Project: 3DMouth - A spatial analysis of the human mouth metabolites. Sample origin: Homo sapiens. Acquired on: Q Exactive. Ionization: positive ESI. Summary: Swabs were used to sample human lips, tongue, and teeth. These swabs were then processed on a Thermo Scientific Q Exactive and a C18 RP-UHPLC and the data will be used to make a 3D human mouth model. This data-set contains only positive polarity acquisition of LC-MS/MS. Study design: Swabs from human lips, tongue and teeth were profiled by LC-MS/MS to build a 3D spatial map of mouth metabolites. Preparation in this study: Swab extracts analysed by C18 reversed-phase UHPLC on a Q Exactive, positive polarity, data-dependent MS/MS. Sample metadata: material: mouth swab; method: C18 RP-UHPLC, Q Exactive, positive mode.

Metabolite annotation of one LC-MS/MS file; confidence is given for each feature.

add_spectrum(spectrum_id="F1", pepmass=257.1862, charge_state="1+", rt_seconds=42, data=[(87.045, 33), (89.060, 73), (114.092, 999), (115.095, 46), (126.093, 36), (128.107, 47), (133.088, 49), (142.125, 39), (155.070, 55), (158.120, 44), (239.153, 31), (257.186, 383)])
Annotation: Ion C13H25N2O3+, likely [M+H]+ of C13H24N2O3; structure open.
Peak formulas, by exact mass: 114.092: C6H12NO+ | 128.107: C7H14NO+ | 257.186: C13H25N2O3+ (precursor)

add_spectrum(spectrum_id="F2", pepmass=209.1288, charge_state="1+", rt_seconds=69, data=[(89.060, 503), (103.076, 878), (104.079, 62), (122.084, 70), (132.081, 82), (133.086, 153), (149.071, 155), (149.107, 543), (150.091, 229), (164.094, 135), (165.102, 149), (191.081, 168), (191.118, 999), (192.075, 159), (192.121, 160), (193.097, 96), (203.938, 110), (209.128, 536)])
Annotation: Composition C11H17N2O2+; not identified further.
Peak formulas, by exact mass: 103.076: C5H11O2+ | 132.081: C9H10N+ | 149.071: C8H9N2O+ | 149.107: C9H13N2+ | 150.091: C9H12NO+ | 165.102: C9H13N2O+ | 191.118: C11H15N2O+ | 193.097: C10H13N2O2+ | 209.128: C11H17N2O2+ (precursor)

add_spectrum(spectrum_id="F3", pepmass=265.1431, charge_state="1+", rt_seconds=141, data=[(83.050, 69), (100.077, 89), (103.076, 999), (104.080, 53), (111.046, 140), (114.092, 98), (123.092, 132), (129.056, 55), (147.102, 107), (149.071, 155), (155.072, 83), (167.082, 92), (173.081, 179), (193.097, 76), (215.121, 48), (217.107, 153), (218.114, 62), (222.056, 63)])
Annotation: Composition C15H21O4+; not identified further.
Peak formulas, by exact mass: 83.050: C5H7O+ | 103.076: C5H11O2+ | 111.046: C6H7O2+ | 129.056: C6H9O3+ | 147.102: C7H15O3+ | 173.081: C8H13O4+

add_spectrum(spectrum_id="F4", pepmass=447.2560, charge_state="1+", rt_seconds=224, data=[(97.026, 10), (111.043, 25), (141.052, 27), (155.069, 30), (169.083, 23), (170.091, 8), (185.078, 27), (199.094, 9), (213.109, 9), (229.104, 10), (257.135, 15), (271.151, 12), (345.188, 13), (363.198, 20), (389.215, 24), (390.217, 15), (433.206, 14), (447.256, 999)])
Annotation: Ion C20H40NaO9+, likely [M+Na]+ of C20H40O9; structure open. Class: Organooxygen compounds.
Peak formulas, by exact mass: 97.026: C3H6NaO2+ | 141.052: C5H10NaO3+ | 169.083: C7H14NaO3+ | 185.078: C7H14NaO4+ | 199.094: C8H16NaO4+ | 213.109: C9H18NaO4+ | 229.104: C9H18NaO5+ | 257.135: C11H22NaO5+ | 271.151: C12H24NaO5+ | 363.198: C15H32NaO8+ | 447.256: C20H40NaO9+ (precursor)
